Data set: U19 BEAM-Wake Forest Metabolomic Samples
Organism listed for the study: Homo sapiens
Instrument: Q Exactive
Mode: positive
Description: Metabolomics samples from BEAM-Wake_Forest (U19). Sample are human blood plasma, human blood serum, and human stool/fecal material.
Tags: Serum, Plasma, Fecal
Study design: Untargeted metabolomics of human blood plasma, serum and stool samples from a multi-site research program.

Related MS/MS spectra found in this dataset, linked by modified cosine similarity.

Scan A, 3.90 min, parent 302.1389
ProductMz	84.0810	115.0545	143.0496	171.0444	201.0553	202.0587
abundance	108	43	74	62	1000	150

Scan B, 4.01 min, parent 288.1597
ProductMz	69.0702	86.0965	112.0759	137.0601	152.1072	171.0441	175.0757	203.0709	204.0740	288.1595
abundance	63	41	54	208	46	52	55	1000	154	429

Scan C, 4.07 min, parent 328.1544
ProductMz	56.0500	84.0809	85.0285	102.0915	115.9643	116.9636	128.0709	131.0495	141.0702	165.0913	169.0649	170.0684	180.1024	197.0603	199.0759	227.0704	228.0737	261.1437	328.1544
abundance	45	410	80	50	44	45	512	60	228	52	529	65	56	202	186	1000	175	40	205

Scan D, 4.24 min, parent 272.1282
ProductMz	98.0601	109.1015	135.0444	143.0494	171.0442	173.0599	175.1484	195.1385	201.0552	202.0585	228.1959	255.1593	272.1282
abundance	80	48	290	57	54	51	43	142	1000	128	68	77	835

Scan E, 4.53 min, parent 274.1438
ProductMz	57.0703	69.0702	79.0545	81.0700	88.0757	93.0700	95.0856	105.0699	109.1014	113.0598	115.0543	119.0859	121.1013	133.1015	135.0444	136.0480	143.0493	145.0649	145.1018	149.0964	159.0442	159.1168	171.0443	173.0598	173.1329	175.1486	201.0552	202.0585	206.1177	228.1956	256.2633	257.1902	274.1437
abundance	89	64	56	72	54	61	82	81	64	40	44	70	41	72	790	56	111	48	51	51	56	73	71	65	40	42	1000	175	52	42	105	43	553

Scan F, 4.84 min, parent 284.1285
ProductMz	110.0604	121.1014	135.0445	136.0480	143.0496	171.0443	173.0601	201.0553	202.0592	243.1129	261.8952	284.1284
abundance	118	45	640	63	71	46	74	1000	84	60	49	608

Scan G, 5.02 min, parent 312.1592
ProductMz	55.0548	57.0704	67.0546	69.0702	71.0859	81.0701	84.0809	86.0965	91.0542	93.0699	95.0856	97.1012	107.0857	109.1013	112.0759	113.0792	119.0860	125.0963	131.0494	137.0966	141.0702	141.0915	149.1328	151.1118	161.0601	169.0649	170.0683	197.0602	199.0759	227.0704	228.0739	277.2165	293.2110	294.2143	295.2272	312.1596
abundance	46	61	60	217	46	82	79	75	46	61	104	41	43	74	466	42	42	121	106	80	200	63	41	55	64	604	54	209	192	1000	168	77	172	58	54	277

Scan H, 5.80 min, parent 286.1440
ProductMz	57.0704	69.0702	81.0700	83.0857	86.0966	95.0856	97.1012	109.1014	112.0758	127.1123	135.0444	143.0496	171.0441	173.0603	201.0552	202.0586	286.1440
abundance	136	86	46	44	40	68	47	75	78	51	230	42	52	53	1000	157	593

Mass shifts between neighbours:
E = D +H2 (2.0156)
H = E +C (12.0002)
F = D +C (12.0003)
B = H +H2 (2.0157)
A = H +O (15.9949)
G = H +C2H2 (26.0152)
C = A +C2H2 (26.0156)

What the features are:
E: Tentative: Piperlonguminine (C16H19NO3, [M+H]+), CC(C)CNC(=O)C=CC=Cc1ccc2c(c1)OCO2, or a close isomer.
D: [M+H]+ of C16H17NO3. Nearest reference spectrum Piperyline, O=C(C=CC=Cc1ccc2c(c1)OCO2)N1CCCC1; the fit is partial, so an isomer is as likely.
H: C17H19NO3, [M+H]+: Piperine or an isomer (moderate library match). O=C(C=CC=Cc1ccc2c(c1)OCO2)N1CCCCC1
F: Likely formula C17H17NO3 ([M+H]+, ion C17H18NO3+). Estimated probability 0.92.
B: Composition C17H22NO3+; not identified further.
A: Likely formula C17H19NO4 ([M+H]+, ion C17H20NO4+). Estimated probability 0.99.
G: H +C2H2, so C19H21NO3 as [M+H]+; structure inferred from the neighbour only. Probably C2H2 more (two carbons and a double bond); the site is not known.
C: Likely formula C19H21NO4 ([M+H]+, ion C19H22NO4+).
